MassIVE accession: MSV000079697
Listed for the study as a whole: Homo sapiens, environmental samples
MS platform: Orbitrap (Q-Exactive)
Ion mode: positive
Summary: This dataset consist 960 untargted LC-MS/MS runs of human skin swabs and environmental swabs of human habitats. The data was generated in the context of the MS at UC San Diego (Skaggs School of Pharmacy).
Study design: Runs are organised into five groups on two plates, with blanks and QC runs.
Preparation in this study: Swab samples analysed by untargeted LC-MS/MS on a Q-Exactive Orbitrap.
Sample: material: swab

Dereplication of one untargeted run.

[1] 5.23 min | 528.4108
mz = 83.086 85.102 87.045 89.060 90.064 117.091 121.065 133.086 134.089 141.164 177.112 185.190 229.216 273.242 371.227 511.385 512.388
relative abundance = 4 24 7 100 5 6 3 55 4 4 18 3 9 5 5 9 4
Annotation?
Assigned ions: 177.112 C8H17O4+, 89.060 C4H9O2+, 85.102 C6H13+. Likely formula C26H54O9 ([M+NH4]+, ion C26H58NO9+). Likely class: Organooxygen compounds.
Chance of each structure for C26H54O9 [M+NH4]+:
CCCCCCCCCCOCCOCCOCCOCCOCCOCCOCCOCCO: 0.46
CC(C)CCCCCCCOCCOCCOCCOCCOCCOCCOCCOCCO: 0.05
other: 0.49

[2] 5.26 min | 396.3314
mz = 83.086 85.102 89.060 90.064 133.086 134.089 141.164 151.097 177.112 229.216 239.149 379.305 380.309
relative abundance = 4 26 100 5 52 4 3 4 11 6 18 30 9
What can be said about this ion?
Fragment formulas: 379.305 C20H43O6+, 239.149 C10H23O6+, 89.060 C4H9O2+, 85.102 C6H13+. Likely formula C20H42O6 ([M+NH4]+, ion C20H46NO6+). Likely class: Organooxygen compounds.
Chance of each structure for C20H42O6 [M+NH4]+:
2-[2-[2-[2-(2-decoxyethoxy)ethoxy]ethoxy]ethoxy]ethanol, CCCCCCCCCCOCCOCCOCCOCCOCCO: 0.52
CCCCC(C)CCCCOCCOCCOCCOCCOCCO: 0.06
CCCCCCC(C)CCOCCOCCOCCOCCOCCO: 0.05
CC(C)CCCCCCCOCCOCCOCCOCCOCCO: 0.04
CCCCCC(C)CCCOCCOCCOCCOCCOCCO: 0.04
other: 0.29

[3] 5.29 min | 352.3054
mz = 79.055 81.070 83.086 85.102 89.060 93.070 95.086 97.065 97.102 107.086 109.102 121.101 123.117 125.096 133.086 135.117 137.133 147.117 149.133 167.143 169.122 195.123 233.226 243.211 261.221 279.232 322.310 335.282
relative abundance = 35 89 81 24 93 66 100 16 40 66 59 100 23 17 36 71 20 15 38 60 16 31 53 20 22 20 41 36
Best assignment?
Fragments: 135.117 C10H15+, 107.086 C8H11+, 95.086 C7H11+, 93.070 C7H9+, 83.086 C6H11+, 81.070 C6H9+. Likely formula C18H38O5 ([M+NH4]+, ion C18H42NO5+).

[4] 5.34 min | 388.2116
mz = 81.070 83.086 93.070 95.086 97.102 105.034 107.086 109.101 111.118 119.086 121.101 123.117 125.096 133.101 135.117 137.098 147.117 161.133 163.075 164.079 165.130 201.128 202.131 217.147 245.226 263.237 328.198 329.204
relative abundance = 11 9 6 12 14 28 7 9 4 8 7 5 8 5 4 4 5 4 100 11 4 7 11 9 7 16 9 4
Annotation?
Assigned ions: 163.075 C10H11O2+, 105.034 C7H5O+, 97.102 C7H13+. Ion formula C22H30NO5+; adduct and structure open.

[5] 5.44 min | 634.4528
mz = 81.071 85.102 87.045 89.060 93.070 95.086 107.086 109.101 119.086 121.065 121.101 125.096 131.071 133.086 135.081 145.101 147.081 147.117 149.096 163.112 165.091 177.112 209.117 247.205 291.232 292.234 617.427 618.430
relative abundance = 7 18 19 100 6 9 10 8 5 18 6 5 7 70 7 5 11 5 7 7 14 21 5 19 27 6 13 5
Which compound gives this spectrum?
Fragment formulas: 291.232 C19H31O2+, 247.205 C17H27O+, 177.112 C8H17O4+, 89.060 C4H9O2+. Tentative: Nonoxynol-9 (C33H60O10, [M+NH4]+), CCCCCCCCCc1ccc(OCCOCCOCCOCCOCCOCCOCCOCCOCCO)cc1, or a close isomer. Compound class: Benzenoids > Phenol ethers.

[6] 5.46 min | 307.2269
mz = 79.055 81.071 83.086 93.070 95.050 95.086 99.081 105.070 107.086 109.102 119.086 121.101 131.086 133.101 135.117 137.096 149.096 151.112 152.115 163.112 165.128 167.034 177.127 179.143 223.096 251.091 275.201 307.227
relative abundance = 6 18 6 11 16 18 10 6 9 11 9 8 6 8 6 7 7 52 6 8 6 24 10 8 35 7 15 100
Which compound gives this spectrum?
Assigned ions: 151.112 C10H15O+, 81.071 C6H9+. Ion formula C19H31O3+; adduct and structure open.

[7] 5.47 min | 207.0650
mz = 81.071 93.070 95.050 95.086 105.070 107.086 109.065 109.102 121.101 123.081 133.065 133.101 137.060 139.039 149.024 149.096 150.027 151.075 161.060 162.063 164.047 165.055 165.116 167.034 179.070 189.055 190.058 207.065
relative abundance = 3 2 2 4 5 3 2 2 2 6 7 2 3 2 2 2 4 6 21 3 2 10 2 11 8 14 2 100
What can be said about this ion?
Assigned ions: 189.055 C11H9O3+, 179.070 C10H11O3+, 167.034 C8H7O4+, 165.055 C9H9O3+, 161.060 C10H9O2+, 133.065 C9H9O+. Ion formula C11H11O4+; adduct and structure open. May be an in-source fragment.

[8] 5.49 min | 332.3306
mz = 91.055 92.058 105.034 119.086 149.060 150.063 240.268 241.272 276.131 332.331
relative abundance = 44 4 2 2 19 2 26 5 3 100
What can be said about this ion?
Fragments: 240.268 C16H34N+, 119.086 C9H11+, 91.055 C7H7+. Ion formula C23H42N+; adduct and structure open. Likely class: Benzene and substituted derivatives.

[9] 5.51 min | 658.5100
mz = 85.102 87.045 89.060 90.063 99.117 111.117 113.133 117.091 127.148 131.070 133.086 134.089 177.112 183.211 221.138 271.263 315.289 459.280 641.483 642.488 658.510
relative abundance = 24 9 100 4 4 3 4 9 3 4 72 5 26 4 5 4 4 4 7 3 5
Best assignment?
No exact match. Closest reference: Polidocanol, CCCCCCCCCCCCOCCOCCOCCOCCOCCOCCOCCOCCOCCO ([M+NH4]+ 600.4681), shifted by +58.0419 (+C3H6O). Likely C33H68O11, observed as [M+NH4]+. Treat the relationship as a lead only.

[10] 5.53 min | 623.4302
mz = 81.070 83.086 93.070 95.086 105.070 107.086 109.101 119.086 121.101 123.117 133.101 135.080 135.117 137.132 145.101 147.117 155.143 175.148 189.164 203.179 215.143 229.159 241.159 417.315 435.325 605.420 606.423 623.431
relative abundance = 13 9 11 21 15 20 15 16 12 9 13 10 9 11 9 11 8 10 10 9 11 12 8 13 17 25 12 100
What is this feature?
Fragments: 605.420 C39H57O5+, 107.086 C8H11+, 95.086 C7H11+. Ion formula C39H59O6+; adduct and structure open.

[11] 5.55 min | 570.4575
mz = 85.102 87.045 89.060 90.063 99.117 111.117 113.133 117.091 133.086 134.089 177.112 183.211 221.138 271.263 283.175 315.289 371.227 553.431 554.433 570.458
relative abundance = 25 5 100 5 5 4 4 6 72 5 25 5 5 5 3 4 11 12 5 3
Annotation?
Fragment formulas: 177.112 C8H17O4+, 89.060 C4H9O2+, 85.102 C6H13+. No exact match. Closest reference: Polidocanol, CCCCCCCCCCCCOCCOCCOCCOCCOCCOCCOCCOCCOCCO ([M+NH4]+ 600.4681), shifted by -30.0106 (-CH2O). Formula C29H60O9, [M+NH4]+. The formula is firmer than the structure.

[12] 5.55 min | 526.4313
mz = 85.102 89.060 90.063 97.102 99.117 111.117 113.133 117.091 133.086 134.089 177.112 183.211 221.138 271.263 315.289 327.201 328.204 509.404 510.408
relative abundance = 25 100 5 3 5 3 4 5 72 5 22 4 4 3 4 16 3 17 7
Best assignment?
Main product ions: 509.404 C27H57O8+, 327.201 C14H31O8+, 183.211 C13H27+, 117.091 C6H13O2+, 99.117 C7H15+, 85.102 C6H13+. Likely formula C27H56O8 ([M+NH4]+, ion C27H60NO8+). Likely class: Organooxygen compounds.
Chance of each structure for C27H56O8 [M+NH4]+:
CCCCCCCCCCCCCOCCOCCOCCOCCOCCOCCOCCO: 0.19
CCCCCCCCCCCC(C)OCCOCCOCCOCCOCCOCCOCCO (in silico): 0.10
other: 0.71
